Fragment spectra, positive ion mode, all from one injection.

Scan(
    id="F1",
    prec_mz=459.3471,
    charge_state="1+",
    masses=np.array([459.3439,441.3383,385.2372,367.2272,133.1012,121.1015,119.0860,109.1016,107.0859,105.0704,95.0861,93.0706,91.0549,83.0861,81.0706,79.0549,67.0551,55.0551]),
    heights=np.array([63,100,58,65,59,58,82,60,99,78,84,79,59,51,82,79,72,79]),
    annotation=["C29H47O4+ precursor","C29H45O3+ (loss of H2O)","","","C10H13+","C9H13+","C9H11+","C8H13+","C8H11+","C8H9+","C7H11+","C7H9+","C7H7+","C6H11+","C6H9+","C6H7+","C5H7+","C4H7+"]
)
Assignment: The ion is C29H47O4+. (p = 0.99). CE 27.5.

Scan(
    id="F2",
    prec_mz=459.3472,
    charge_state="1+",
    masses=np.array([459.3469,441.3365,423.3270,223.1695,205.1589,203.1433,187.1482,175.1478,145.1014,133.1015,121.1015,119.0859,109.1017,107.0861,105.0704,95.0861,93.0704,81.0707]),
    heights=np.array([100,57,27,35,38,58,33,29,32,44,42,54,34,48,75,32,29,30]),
    annotation=["C29H47O4+ precursor","C29H45O3+ (loss of H2O)","C29H43O2+ (loss of 2 H2O)","C14H23O2+","C14H21O+","C14H19O+","C14H19+","C13H19+","C11H13+","C10H13+","C9H13+","C9H11+","C8H13+","C8H11+","C8H9+","C7H11+","C7H9+","C6H9+"]
)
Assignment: The ion is C29H47O4+. (p = 1.00). CE 27.5.

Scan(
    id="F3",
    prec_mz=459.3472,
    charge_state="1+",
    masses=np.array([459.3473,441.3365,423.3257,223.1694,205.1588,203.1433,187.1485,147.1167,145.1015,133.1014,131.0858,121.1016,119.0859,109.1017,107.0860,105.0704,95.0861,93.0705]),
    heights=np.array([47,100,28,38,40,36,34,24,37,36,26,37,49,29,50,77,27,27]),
    annotation=["C29H47O4+ precursor","C29H45O3+ (loss of H2O)","C29H43O2+ (loss of 2 H2O)","C14H23O2+","C14H21O+","C14H19O+","C14H19+","C11H15+","C11H13+","C10H13+","C10H11+","C9H13+","C9H11+","C8H13+","C8H11+","C8H9+","C7H11+","C7H9+"]
)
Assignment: Likely formula C29H46O4 ([M+H]+, ion C29H47O4+). (p = 0.79). CE 27.5.

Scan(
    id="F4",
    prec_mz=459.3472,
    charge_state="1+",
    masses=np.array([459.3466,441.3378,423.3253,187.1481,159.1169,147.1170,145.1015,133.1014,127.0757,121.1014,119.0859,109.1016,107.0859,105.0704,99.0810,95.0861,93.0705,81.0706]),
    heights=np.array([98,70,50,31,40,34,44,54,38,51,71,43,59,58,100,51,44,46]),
    annotation=["C29H47O4+ precursor","C29H45O3+ (loss of H2O)","C29H43O2+ (loss of 2 H2O)","C14H19+","C12H15+","C11H15+","C11H13+","C10H13+","C7H11O2+","C9H13+","C9H11+","C8H13+","C8H11+","C8H9+","C6H11O+","C7H11+","C7H9+","C6H9+"]
)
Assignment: The ion is C29H47O4+. (p = 1.00). CE 27.5.

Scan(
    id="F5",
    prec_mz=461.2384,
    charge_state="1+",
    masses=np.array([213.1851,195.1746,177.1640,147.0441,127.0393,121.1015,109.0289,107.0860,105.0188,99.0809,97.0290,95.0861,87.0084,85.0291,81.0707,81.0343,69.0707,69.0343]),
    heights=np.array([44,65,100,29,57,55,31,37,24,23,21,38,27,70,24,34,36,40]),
    annotation=["C13H25O2+","C13H23O+","C13H21+","C9H7O2+","C6H7O3+","C9H13+","C6H5O2+","C8H11+","C3H5O4+","C6H11O+","C5H5O2+","C7H11+","C3H3O3+","C4H5O2+","C6H9+","C5H5O+","C5H9+","C4H5O+"]
)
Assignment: The ion is C22H37O10+. (p = 0.99). CE 27.5.

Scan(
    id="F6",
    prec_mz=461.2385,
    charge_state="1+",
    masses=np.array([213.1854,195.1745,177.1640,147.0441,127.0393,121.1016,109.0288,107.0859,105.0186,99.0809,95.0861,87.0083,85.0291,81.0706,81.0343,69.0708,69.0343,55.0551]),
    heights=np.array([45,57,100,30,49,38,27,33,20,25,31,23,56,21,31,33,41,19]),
    annotation=["C13H25O2+","C13H23O+","C13H21+","C9H7O2+","C6H7O3+","C9H13+","C6H5O2+","C8H11+","C3H5O4+","C6H11O+","C7H11+","C3H3O3+","C4H5O2+","C6H9+","C5H5O+","C5H9+","C4H5O+","C4H7+"]
)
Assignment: The ion is C22H37O10+. (p = 0.99). CE 27.5.

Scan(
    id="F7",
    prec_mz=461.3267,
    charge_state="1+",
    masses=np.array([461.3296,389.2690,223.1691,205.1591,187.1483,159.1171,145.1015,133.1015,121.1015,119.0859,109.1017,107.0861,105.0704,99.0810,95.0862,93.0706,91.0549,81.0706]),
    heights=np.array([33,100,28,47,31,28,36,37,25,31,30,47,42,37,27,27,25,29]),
    annotation=["C28H45O5+ precursor","C24H37O4+ (loss of C4H8O)","C14H23O2+","C14H21O+","C14H19+","C12H15+","C11H13+","C10H13+","C9H13+","C9H11+","C8H13+","C8H11+","C8H9+","C6H11O+","C7H11+","C7H9+","C7H7+","C6H9+"]
)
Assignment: The ion is C28H45O5+. (p = 0.98). CE 27.5.

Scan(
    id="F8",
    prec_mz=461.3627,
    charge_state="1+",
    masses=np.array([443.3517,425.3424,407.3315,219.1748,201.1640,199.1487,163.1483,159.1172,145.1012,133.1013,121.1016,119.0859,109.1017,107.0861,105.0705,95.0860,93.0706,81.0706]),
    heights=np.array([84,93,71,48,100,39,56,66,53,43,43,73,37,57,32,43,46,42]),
    annotation=["C29H47O3+ (loss of H2O)","C29H45O2+ (loss of 2 H2O)","C29H43O+ (loss of 3 H2O)","C15H23O+","C15H21+","","C12H19+","C12H15+","C11H13+","C10H13+","C9H13+","C9H11+","C8H13+","C8H11+","C8H9+","C7H11+","C7H9+","C6H9+"]
)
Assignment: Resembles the [M+H-H2O]+ spectrum of Panaxatriol (CC1(C)CCCC(C)(C2CCC3(C)C2C(O)CC2C4(C)CCC(O)C(C)(C)C4C(O)CC23C)O1, m/z 459.3833); the precursor differs by +O -CH2. Ion formula C29H49O4+. The formula is firmer than the structure. CE 27.5.

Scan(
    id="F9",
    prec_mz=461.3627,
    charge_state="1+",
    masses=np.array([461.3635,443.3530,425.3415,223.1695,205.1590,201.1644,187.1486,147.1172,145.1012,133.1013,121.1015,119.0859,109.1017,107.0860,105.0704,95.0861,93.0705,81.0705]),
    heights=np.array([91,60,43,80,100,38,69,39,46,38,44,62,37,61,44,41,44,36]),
    annotation=["C29H49O4+ precursor","C29H47O3+ (loss of H2O)","C29H45O2+ (loss of 2 H2O)","C14H23O2+","C14H21O+","C15H21+","C14H19+","C11H15+","C11H13+","C10H13+","C9H13+","C9H11+","C8H13+","C8H11+","C8H9+","C7H11+","C7H9+","C6H9+"]
)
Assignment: The ion is C29H49O4+. (p = 0.99). CE 27.5.

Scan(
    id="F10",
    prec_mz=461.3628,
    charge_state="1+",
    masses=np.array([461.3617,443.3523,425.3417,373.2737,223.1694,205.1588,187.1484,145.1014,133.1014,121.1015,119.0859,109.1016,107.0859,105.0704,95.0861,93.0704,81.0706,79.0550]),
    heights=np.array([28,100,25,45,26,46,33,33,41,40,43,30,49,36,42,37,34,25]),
    annotation=["C29H49O4+ precursor","C29H47O3+ (loss of H2O)","C29H45O2+ (loss of 2 H2O)","","C14H23O2+","C14H21O+","C14H19+","C11H13+","C10H13+","C9H13+","C9H11+","C8H13+","C8H11+","C8H9+","C7H11+","C7H9+","C6H9+","C6H7+"]
)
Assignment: Level 3: related to the [M+H-H2O]+ ion of Panaxatriol, CC1(C)CCCC(C)(C2CCC3(C)C2C(O)CC2C4(C)CCC(O)C(C)(C)C4C(O)CC23C)O1, with +O -CH2 (+1.9793 Da). That gives C29H49O4+. The formula is firmer than the structure. CE 27.5.

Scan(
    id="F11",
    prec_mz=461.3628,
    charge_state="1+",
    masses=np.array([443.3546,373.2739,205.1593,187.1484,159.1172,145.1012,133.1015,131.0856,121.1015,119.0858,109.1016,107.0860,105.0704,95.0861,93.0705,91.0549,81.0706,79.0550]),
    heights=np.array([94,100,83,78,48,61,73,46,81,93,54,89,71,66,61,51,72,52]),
    annotation=["","C24H37O3+ (loss of C5H12O)","C14H21O+","C14H19+","C12H15+","C11H13+","C10H13+","C10H11+","C9H13+","C9H11+","C8H13+","C8H11+","C8H9+","C7H11+","C7H9+","C7H7+","C6H9+","C6H7+"]
)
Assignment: The ion is C29H49O4+. (p = 0.99). CE 27.5.

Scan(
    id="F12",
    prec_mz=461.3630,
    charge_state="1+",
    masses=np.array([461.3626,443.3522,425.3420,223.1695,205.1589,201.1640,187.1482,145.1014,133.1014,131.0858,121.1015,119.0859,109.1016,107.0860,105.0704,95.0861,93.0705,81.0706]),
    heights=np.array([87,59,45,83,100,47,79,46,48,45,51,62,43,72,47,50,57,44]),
    annotation=["C29H49O4+ precursor","C29H47O3+ (loss of H2O)","C29H45O2+ (loss of 2 H2O)","C14H23O2+","C14H21O+","C15H21+","C14H19+","C11H13+","C10H13+","C10H11+","C9H13+","C9H11+","C8H13+","C8H11+","C8H9+","C7H11+","C7H9+","C6H9+"]
)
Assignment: The ion is C29H49O4+. (p = 0.99). CE 27.5.

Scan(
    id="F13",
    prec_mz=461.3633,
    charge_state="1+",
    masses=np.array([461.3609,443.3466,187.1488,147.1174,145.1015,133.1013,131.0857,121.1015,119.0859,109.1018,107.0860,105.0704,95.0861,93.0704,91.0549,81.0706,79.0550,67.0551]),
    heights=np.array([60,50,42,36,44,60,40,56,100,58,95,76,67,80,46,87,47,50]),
    annotation=["C29H49O4+ precursor","","C14H19+","C11H15+","C11H13+","C10H13+","C10H11+","C9H13+","C9H11+","C8H13+","C8H11+","C8H9+","C7H11+","C7H9+","C7H7+","C6H9+","C6H7+","C5H7+"]
)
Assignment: The ion is C29H49O4+. (p = 0.99). CE 27.5.

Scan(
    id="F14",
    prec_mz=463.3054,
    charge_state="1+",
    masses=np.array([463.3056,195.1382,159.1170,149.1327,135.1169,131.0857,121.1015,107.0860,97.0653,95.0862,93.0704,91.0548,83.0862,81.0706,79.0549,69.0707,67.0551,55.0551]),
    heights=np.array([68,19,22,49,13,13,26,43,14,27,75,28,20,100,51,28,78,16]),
    annotation=["C27H43O6+ precursor","C12H19O2+","C12H15+","C11H17+","C10H15+","C10H11+","C9H13+","C8H11+","C6H9O+","C7H11+","C7H9+","C7H7+","C6H11+","C6H9+","C6H7+","C5H9+","C5H7+","C4H7+"]
)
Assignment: The ion is C27H43O6+. (p = 0.95). CE 27.5.

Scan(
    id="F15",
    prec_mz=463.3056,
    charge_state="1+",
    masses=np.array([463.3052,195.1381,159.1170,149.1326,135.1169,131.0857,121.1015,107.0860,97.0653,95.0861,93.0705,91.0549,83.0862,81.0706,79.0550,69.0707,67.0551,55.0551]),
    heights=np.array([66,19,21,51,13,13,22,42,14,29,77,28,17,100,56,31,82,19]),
    annotation=["C27H43O6+ precursor","C12H19O2+","C12H15+","C11H17+","C10H15+","C10H11+","C9H13+","C8H11+","C6H9O+","C7H11+","C7H9+","C7H7+","C6H11+","C6H9+","C6H7+","C5H9+","C5H7+","C4H7+"]
)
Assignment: The ion is C27H43O6+. (p = 0.95). CE 27.5.

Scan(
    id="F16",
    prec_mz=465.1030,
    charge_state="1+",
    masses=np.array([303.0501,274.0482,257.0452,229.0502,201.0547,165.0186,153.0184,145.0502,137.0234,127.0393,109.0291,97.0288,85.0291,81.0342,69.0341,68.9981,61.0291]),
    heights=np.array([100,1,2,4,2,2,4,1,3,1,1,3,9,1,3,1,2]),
    annotation=["C15H11O7+ (loss of C6H10O5)","","C14H9O5+","C13H9O4+","C12H9O3+","C8H5O4+","C7H5O4+","C6H9O4+","C7H5O3+","C6H7O3+","C6H5O2+","C5H5O2+","C4H5O2+","C5H5O+","C4H5O+","","C2H5O2+"]
)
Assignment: Putatively Hyperoside (C21H20O12, [M+H]+): O=c1c(OC2OC(CO)C(O)C(O)C2O)c(-c2ccc(O)c(O)c2)oc2cc(O)cc(O)c12 The spectrum does not separate it from Isoquercitroside (O=c1c(OC2OC(C(O)CO)C(O)C2O)c(-c2ccc(O)c(O)c2)oc2cc(O)cc(O)c12). CE 27.5.

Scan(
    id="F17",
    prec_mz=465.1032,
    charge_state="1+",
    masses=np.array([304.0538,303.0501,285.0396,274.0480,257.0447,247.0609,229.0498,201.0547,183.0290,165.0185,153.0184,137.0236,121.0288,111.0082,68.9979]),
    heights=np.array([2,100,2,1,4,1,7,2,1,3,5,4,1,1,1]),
    annotation=["","C15H11O7+ (loss of C6H10O5)","","","C14H9O5+","","C13H9O4+","","","","C7H5O4+","C7H5O3+","","",""]
)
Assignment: The ion is C21H21O12+. (p = 1.00). CE 27.5.

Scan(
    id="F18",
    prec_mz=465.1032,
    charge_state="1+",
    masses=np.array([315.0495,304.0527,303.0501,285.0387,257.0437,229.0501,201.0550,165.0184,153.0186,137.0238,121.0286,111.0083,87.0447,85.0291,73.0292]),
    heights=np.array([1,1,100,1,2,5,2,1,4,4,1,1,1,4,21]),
    annotation=["","","C15H11O7+ (loss of C6H10O5)","","","C13H9O4+","","","C7H5O4+","","","","","C4H5O2+","C3H5O2+"]
)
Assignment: The ion is C21H21O12+. (p = 1.00). CE 27.5.

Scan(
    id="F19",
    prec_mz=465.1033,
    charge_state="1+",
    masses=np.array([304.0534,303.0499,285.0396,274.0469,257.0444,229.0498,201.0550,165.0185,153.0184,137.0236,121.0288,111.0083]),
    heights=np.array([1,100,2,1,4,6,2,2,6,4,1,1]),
    annotation=["","C15H11O7+ (loss of C6H10O5)","","","","C13H9O4+","","","C7H5O4+","","",""]
)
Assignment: The ion is C21H21O12+. (p = 1.00). CE 27.5.

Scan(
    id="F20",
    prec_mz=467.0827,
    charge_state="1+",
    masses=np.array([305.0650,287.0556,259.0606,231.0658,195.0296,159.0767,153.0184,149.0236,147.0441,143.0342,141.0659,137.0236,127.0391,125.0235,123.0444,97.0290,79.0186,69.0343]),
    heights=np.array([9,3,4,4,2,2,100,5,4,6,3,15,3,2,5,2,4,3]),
    annotation=["","","C14H11O5+","","","","C7H5O4+","C8H5O3+","","C6H7O4+","","C7H5O3+","","","C7H7O2+","","C5H3O+",""]
)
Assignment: The ion is C20H19O13+. (p = 1.00). CE 27.5.

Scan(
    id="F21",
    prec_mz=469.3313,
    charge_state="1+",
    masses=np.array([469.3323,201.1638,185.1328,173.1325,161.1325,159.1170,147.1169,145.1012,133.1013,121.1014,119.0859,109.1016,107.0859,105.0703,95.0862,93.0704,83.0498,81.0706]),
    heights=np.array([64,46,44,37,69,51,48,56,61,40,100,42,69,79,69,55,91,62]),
    annotation=["C30H45O4+ precursor","C15H21+","C14H17+","C13H17+","C12H17+","C12H15+","C11H15+","C11H13+","C10H13+","C9H13+","C9H11+","C8H13+","C8H11+","C8H9+","C7H11+","C7H9+","C5H7O+","C6H9+"]
)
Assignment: Likely formula C30H44O4 ([M+H]+, ion C30H45O4+). Class: Prenol lipids. (p = 0.79). CE 27.5.
Possible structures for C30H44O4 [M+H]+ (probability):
- CC1(C(=O)O)CCC2(C)CCC3(C)C(=C2C1)CC(=O)C1C2(C)CCC(=O)C(C)(C)C2CCC13C (0.08)
- CC1(C)CCC23CCC4(C)C(CCC5C6(C)CC(=O)C(=O)C(C)(C)C6CCC54C)C2C1OC3=O (0.03)
- none of these (0.89)

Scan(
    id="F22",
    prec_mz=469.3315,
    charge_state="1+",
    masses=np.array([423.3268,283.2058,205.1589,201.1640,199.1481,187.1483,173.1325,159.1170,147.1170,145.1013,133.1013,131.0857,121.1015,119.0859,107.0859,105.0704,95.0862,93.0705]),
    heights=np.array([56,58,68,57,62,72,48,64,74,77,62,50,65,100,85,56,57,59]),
    annotation=["C29H43O2+ (loss of CH2O2)","C20H27O+ (loss of C10H18O3)","C14H21O+","C15H21+","C15H19+","C14H19+","C13H17+","C12H15+","C11H15+","C11H13+","C10H13+","C10H11+","C9H13+","C9H11+","C8H11+","C8H9+","C7H11+","C7H9+"]
)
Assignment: Likely formula C30H44O4 ([M+H]+, ion C30H45O4+). Class: Prenol lipids. (p = 0.79). CE 27.5.
Possible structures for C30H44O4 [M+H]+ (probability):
- CC1(C(=O)O)CCC2(C)CCC3(C)C(=C2C1)CC(=O)C1C2(C)CCC(=O)C(C)(C)C2CCC13C (0.08)
- CC1(C)CCC23CCC4(C)C(CCC5C6(C)CC(=O)C(=O)C(C)(C)C6CCC54C)C2C1OC3=O (0.03)
- none of these (0.89)

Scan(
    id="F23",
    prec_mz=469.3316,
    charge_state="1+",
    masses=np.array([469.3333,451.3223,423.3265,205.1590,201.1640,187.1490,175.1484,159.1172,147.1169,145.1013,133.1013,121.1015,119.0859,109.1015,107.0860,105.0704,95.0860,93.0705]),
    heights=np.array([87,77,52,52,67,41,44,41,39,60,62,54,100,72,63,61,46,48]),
    annotation=["C30H45O4+ precursor","C30H43O3+ (loss of H2O)","C29H43O2+ (loss of CH2O2)","C14H21O+","C15H21+","C14H19+","C13H19+","C12H15+","C11H15+","C11H13+","C10H13+","C9H13+","C9H11+","C8H13+","C8H11+","C8H9+","C7H11+","C7H9+"]
)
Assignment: Likely formula C30H44O4 ([M+H]+, ion C30H45O4+). (p = 0.81). CE 27.5.

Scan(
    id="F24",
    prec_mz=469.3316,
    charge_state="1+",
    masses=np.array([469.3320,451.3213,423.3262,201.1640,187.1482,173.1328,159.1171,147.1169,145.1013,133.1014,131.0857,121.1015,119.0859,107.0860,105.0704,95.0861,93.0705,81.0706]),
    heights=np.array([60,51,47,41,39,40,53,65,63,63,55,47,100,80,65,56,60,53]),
    annotation=["C30H45O4+ precursor","C30H43O3+ (loss of H2O)","C29H43O2+ (loss of CH2O2)","C15H21+","C14H19+","C13H17+","C12H15+","C11H15+","C11H13+","C10H13+","C10H11+","C9H13+","C9H11+","C8H11+","C8H9+","C7H11+","C7H9+","C6H9+"]
)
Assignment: Likely formula C30H44O4 ([M+H]+, ion C30H45O4+). (p = 0.78). CE 27.5.
Possible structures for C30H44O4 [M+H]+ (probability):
- CC1(C(=O)O)CCC2(C)CCC3(C)C(=C2C1)CC(=O)C1C2(C)CCC(=O)C(C)(C)C2CCC13C (0.08)
- CC1(C)CCC23CCC4(C)C(CCC5C6(C)CC(=O)C(=O)C(C)(C)C6CCC54C)C2C1OC3=O (0.03)
- none of these (0.89)

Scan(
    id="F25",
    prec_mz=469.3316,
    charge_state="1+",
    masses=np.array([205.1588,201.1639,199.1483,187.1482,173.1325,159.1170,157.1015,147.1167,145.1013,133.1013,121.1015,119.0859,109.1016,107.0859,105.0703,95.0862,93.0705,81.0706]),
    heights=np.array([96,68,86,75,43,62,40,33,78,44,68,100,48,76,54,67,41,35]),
    annotation=["C14H21O+","C15H21+","C15H19+","C14H19+","C13H17+","C12H15+","C12H13+","C11H15+","C11H13+","C10H13+","C9H13+","C9H11+","C8H13+","C8H11+","C8H9+","C7H11+","C7H9+","C6H9+"]
)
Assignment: The ion is C30H45O4+. Class: Prenol lipids. (p = 1.00). CE 27.5.

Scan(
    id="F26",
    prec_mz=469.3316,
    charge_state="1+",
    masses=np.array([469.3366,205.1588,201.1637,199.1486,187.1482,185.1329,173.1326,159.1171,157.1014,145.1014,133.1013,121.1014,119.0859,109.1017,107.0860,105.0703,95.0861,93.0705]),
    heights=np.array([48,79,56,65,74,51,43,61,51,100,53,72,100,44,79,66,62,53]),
    annotation=["C30H45O4+ precursor","C14H21O+","C15H21+","C15H19+","C14H19+","C14H17+","C13H17+","C12H15+","C12H13+","C11H13+","C10H13+","C9H13+","C9H11+","C8H13+","C8H11+","C8H9+","C7H11+","C7H9+"]
)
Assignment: Likely formula C30H44O4 ([M+H]+, ion C30H45O4+). (p = 0.79). CE 27.5.
Possible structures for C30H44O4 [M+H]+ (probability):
- CC1(C(=O)O)CCC2(C)CCC3(C)C(=C2C1)CC(=O)C1C2(C)CCC(=O)C(C)(C)C2CCC13C (0.08)
- CC1(C)CCC23CCC4(C)C(CCC5C6(C)CC(=O)C(=O)C(C)(C)C6CCC54C)C2C1OC3=O (0.03)
- none of these (0.89)

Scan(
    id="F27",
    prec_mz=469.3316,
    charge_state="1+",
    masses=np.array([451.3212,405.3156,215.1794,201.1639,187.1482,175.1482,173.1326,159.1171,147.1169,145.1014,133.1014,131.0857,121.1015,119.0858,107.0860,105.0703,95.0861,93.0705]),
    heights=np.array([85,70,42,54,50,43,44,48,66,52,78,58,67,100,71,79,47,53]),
    annotation=["C30H43O3+ (loss of H2O)","C29H41O+ (loss of CH2O2 + H2O)","C16H23+","C15H21+","C14H19+","C13H19+","C13H17+","C12H15+","C11H15+","C11H13+","C10H13+","C10H11+","C9H13+","C9H11+","C8H11+","C8H9+","C7H11+","C7H9+"]
)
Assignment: Likely formula C30H44O4 ([M+H]+, ion C30H45O4+). (p = 0.78). CE 27.5.
Possible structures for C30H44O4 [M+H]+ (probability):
- CC1(C(=O)O)CCC2(C)CCC3(C)C(=C2C1)CC(=O)C1C2(C)CCC(=O)C(C)(C)C2CCC13C (0.08)
- CC1(C)CCC23CCC4(C)C(CCC5C6(C)CC(=O)C(=O)C(C)(C)C6CCC54C)C2C1OC3=O (0.03)
- none of these (0.89)

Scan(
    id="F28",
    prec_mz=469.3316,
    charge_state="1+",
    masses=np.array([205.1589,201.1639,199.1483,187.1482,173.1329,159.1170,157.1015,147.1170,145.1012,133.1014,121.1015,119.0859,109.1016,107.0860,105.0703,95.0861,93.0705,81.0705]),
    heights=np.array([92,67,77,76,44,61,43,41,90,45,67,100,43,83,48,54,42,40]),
    annotation=["C14H21O+","C15H21+","C15H19+","C14H19+","C13H17+","C12H15+","C12H13+","C11H15+","C11H13+","C10H13+","C9H13+","C9H11+","C8H13+","C8H11+","C8H9+","C7H11+","C7H9+","C6H9+"]
)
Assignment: Likely formula C30H44O4 ([M+H]+, ion C30H45O4+). (p = 0.79). CE 27.5.
Possible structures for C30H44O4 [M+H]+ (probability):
- CC1(C(=O)O)CCC2(C)CCC3(C)C(=C2C1)CC(=O)C1C2(C)CCC(=O)C(C)(C)C2CCC13C (0.08)
- CC1(C)CCC23CCC4(C)C(CCC5C6(C)CC(=O)C(=O)C(C)(C)C6CCC54C)C2C1OC3=O (0.03)
- none of these (0.89)

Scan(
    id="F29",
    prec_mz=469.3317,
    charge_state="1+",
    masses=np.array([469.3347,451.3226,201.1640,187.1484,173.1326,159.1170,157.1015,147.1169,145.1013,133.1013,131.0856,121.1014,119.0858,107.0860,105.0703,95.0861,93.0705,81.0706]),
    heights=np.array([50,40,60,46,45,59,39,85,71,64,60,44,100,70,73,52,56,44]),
    annotation=["C30H45O4+ precursor","C30H43O3+ (loss of H2O)","C15H21+","C14H19+","C13H17+","C12H15+","C12H13+","C11H15+","C11H13+","C10H13+","C10H11+","C9H13+","C9H11+","C8H11+","C8H9+","C7H11+","C7H9+","C6H9+"]
)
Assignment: Likely formula C30H44O4 ([M+H]+, ion C30H45O4+). Class: Prenol lipids. (p = 0.79). CE 27.5.
Possible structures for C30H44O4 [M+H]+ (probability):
- CC1(C(=O)O)CCC2(C)CCC3(C)C(=C2C1)CC(=O)C1C2(C)CCC(=O)C(C)(C)C2CCC13C (0.08)
- CC1(C)CCC23CCC4(C)C(CCC5C6(C)CC(=O)C(=O)C(C)(C)C6CCC54C)C2C1OC3=O (0.03)
- none of these (0.89)

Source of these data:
Species named by the depositors: Rosa multiflora
MS platform: Q Exactive
Title: Reference metabolome of Rosa multiflora, several tissues, redundant spectra removed
